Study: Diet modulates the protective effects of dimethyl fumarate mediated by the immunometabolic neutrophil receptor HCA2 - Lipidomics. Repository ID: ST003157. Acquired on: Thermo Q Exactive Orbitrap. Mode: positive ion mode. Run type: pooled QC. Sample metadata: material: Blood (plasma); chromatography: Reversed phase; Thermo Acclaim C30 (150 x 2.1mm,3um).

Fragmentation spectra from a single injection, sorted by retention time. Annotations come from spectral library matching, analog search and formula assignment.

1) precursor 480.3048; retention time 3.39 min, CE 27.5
62.060 189 C2H8NO+
83.086 31
86.097 113 C5H12N+
91.951 85
95.086 31
104.107 343 C5H14NO+
125.000 32
155.011 60 C3H8O5P+
181.026 64 C5H10O5P+
184.074 110 C5H15NO4P+
240.099 72 C8H19NO5P+
265.253 61 C18H33O+
308.295 63 C20H38NO+ loss of C3H9O6P
339.290 999 C21H39O3+ loss of C2H8NO4P
Assignment: The ion is C23H47NO7P+. Class: Glycerophospholipids.

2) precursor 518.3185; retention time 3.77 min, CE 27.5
51.027 44
86.097 195 C5H12N+
91.949 40
91.954 36
104.107 999 C5H14NO+
146.982 253 C2H5NaO4P+
313.275 122 C19H37O3+
415.227 26
459.249 969 C21H41NaO7P+ loss of C3H9N
518.318 36 C24H50NNaO7P+ precursor
Assignment: [M+Na]+ of LPC 16:0, C24H50NO7P; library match, given at the level the spectrum supports.

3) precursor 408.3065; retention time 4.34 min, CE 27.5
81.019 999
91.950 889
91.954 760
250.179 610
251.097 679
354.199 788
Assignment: No confident match or formula.

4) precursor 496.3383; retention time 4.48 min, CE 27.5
86.097 77 C5H12N+
91.954 23
104.107 605 C5H14NO+
184.074 999 C5H15NO4P+
313.276 33
478.329 49 C24H49NO6P+ loss of H2O
496.340 93 C24H51NO7P+ precursor
Assignment: Fragments are those of a lysophosphatidylcholine. Mass fits LPC 16:0, C24H50NO7P, as [M+H]+.

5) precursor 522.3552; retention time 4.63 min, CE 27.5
51.913 31
78.112 30
84.077 35
86.097 87 C5H12N+
91.950 85
104.107 649 C5H14NO+
119.034 34
136.973 34
149.956 36
184.074 999 C5H15NO4P+
504.344 42 C26H51NO6P+ loss of H2O
522.359 72 C26H53NO7P+ precursor
Assignment: LPC 18:1, C26H52NO7P, [M+H]+; lysophosphatidylcholine by its class-specific fragments.

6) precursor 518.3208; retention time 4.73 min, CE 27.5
51.027 36
86.097 184 C5H12N+
91.952 196
104.107 999 C5H14NO+
146.982 270 C2H5NaO4P+
313.275 136 C19H37O3+
459.188 70
459.250 968 C21H41NaO7P+ loss of C3H9N
518.322 118 C24H50NNaO7P+ precursor
Assignment: [M+Na]+ of LPC 16:0, C24H50NO7P; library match, given at the level the spectrum supports.

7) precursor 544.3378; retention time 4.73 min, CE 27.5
80.957 38
86.097 169 C5H12N+
91.951 147
92.902 42
104.107 999 C5H14NO+
146.982 144 C2H5NaO4P+
184.074 423
339.291 128
485.264 580 C23H43NaO7P+ loss of C3H9N
532.355 55
544.334 76 C26H52NNaO7P+ precursor
Assignment: C26H52NO7P, [M+Na]+: LPC 18:1 or an isomer (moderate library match).

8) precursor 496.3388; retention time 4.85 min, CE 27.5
86.097 84 C5H12N+
91.952 57
104.107 745 C5H14NO+
125.001 21
136.110 22
184.074 999 C5H15NO4P+
248.869 21
275.963 22
478.331 57 C24H49NO6P+ loss of H2O
496.343 104 C24H51NO7P+ precursor
Assignment: Fragments are those of a lysophosphatidylcholine. Mass fits LPC 16:0, C24H50NO7P, as [M+H]+.

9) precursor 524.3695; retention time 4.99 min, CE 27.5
86.097 71 C5H12N+
104.107 676 C5H14NO+
184.074 999 C5H15NO4P+
341.305 22
506.361 53 C26H53NO6P+ loss of H2O
524.371 89 C26H55NO7P+ precursor
Assignment: lysophosphatidylcholine; LPC 18:0; C26H54NO7P; [M+H]+.

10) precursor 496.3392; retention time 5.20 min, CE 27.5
60.081 44 C3H10N+
74.031 33
84.871 33
86.096 50 C5H12N+
91.950 83
91.955 46
104.107 628 C5H14NO+
184.074 999 C5H15NO4P+
478.331 39
496.339 71 C24H51NO7P+ precursor
Assignment: LPC 16:0, C24H50NO7P, [M+H]+; lysophosphatidylcholine by its class-specific fragments. The spectrum gives chain length, not branching or attachment site.

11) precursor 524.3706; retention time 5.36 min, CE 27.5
86.097 59 C5H12N+
91.952 42
104.107 616 C5H14NO+
125.000 25
184.074 999 C5H15NO4P+
341.304 22
357.781 26
506.364 57 C26H53NO6P+ loss of H2O
524.372 92 C26H55NO7P+ precursor
Assignment: LPC 18:0, C26H54NO7P, [M+H]+; lysophosphatidylcholine by its class-specific fragments.

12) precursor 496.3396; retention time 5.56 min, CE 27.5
86.097 51 C5H12N+
91.948 105
91.954 151
104.107 671 C5H14NO+
132.037 41
138.982 42
184.074 999 C5H15NO4P+
260.069 48
394.415 51
404.379 43
475.317 50
478.329 54 C24H49NO6P+ loss of H2O
496.342 95 C24H51NO7P+ precursor
Assignment: LPC 16:0, C24H50NO7P, [M+H]+; lysophosphatidylcholine by its class-specific fragments.

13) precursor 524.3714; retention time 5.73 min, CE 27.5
86.097 61 C5H12N+
91.949 71
91.955 49
104.107 656 C5H14NO+
125.000 23
184.074 999 C5H15NO4P+
222.119 28
236.934 29
348.073 25
506.360 37
509.023 36
524.371 132 C26H55NO7P+ precursor
Assignment: LPC 18:0, C26H54NO7P, [M+H]+; lysophosphatidylcholine by its class-specific fragments.

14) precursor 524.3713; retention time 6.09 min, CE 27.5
51.938 29
86.097 50 C5H12N+
91.952 108
104.107 647 C5H14NO+
137.070 41
143.874 35
184.074 999 C5H15NO4P+
223.164 40
326.682 42
524.374 55 C26H55NO7P+ precursor
Assignment: Fragments are those of a lysophosphatidylcholine. Mass fits LPC 18:0, C26H54NO7P, as [M+H]+.

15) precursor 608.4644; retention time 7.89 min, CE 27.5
91.948 74
91.953 207
92.055 66
104.107 700 C5H14NO+
119.105 67
130.026 75 CH9NO4P+
184.074 999 C5H15NO4P+
209.812 80
216.810 81
222.058 74
243.299 80
269.752 78
372.714 75
379.709 90
Assignment: Level 3: LPC 24:0 | C32H66NO7P | [M+H]+.

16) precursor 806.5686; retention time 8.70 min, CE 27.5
86.097 46 C5H12N+
184.074 999 C5H15NO4P+
Assignment: [M+H]+ of PC 38:6, C46H80NO8P.

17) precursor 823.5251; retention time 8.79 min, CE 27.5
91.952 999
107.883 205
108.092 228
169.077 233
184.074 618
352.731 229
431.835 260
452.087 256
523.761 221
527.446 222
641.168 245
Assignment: Unknown.

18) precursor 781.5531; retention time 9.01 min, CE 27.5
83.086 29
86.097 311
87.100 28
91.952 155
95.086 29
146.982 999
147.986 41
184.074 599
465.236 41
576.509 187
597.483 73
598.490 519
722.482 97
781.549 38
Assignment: No confident match or formula.

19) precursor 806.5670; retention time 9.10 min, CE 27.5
86.097 80 C5H12N+
146.982 105
184.074 999 C5H15NO4P+
623.503 53
Assignment: [M+H]+ of PC 38:6, C46H80NO8P.

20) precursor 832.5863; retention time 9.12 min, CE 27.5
86.097 53 C5H12N+
91.951 63
125.000 24
184.074 999 C5H15NO4P+
Assignment: Fragments are those of a phosphatidylcholine. Mass fits PC 40:7, C48H82NO8P, as [M+H]+. Only the total of carbons and double bonds is known.

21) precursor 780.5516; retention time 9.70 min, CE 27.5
86.097 374 C5H12N+
91.948 65
91.954 88
95.086 32
109.102 35
146.982 999 C2H5NaO4P+
184.074 264
222.014 25
465.239 32
575.505 225
597.487 531
721.480 100 C39H71NaO8P+ loss of C3H9N
752.984 24
780.548 25 C42H80NNaO8P+ precursor
Assignment: Likely formula C42H80NO8P ([M+Na]+, ion C42H80NNaO8P+).

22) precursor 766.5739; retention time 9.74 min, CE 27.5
86.097 42 C5H12N+
184.074 999 C5H15NO4P+
Assignment: The ion is C44H81NO7P+.

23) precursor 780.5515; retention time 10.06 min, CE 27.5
71.086 25
81.070 26
86.097 341 C5H12N+
91.953 30
95.086 42 C7H11+
109.102 26
146.982 999 C2H5NaO4P+
184.074 129
188.010 23
465.238 40 C23H39NaO6P+
575.506 240
597.487 556
721.481 99 C39H71NaO8P+ loss of C3H9N
780.551 37 C42H80NNaO8P+ precursor
Assignment: Likely formula C42H80NO8P ([M+Na]+, ion C42H80NNaO8P+).

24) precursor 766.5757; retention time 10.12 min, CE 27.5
57.070 22
81.070 30
86.097 53 C5H12N+
95.086 24
146.982 34
184.074 999 C5H15NO4P+
625.520 62
Assignment: The ion is C44H81NO7P+.

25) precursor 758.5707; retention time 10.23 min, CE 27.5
86.097 36
184.074 999 C5H15NO4P+
Assignment: [M+H]+ of PC 34:2, C42H80NO8P.

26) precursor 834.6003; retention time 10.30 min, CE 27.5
86.097 48 C5H12N+
184.074 999 C5H15NO4P+
Assignment: [M+H]+ of PC 40:6, C48H84NO8P (rule-based lipid annotation).

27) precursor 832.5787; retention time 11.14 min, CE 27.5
86.097 469 C5H12N+
91.952 569
146.982 950 C2H5NaO4P+
184.074 180
334.970 46
341.306 120 C21H41O3+
469.267 57
489.238 52 C25H39NaO6P+
507.845 74
507.926 61
627.533 122
649.518 999
735.160 50
773.507 105 C43H75NaO8P+ loss of C3H9N
Assignment: Likely formula C46H84NO8P ([M+Na]+, ion C46H84NNaO8P+).

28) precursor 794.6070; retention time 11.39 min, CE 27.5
86.097 34
91.951 63
184.074 999 C5H15NO4P+
367.323 20
653.548 42
Assignment: Level 3: PC O-38:5 | C46H84NO7P | [M+H]+.

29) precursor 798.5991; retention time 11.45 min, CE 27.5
86.097 39
184.074 999 C5H15NO4P+
Assignment: The ion is C45H85NO8P+.

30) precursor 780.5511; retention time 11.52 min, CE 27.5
77.047 63
86.097 280 C5H12N+
91.949 250
146.971 151 C3H2NO4P+•
146.982 999 C2H5NaO4P+
184.074 210
465.237 100 C23H39NaO6P+
575.508 132
597.488 492
Assignment: Likely formula C42H80NO8P ([M+Na]+, ion C42H80NNaO8P+). Class: Glycerophospholipids.

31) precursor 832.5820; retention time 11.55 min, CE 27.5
81.070 34
86.097 419 C5H12N+
91.953 57
95.086 34
146.982 830 C2H5NaO4P+
184.074 110
203.180 34
222.014 107 C4H10NNaO6P+
341.305 98 C21H41O3+
489.236 45 C25H39NaO6P+
627.534 83
649.515 999
773.505 145
832.578 46 C46H84NNaO8P+ precursor
Assignment: Likely formula C46H84NO8P ([M+Na]+, ion C46H84NNaO8P+). Class: Glycerophospholipids.

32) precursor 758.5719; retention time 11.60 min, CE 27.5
86.097 32
184.074 999 C5H15NO4P+
Assignment: [M+H]+ of PC 34:2, C42H80NO8P.

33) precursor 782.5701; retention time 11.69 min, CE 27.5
86.097 119 C5H12N+
91.949 40
91.955 27
146.982 198 C2H5NaO4P+
184.074 999
577.520 44
599.501 85
723.487 21
Assignment: The ion is C42H82NNaO8P+.
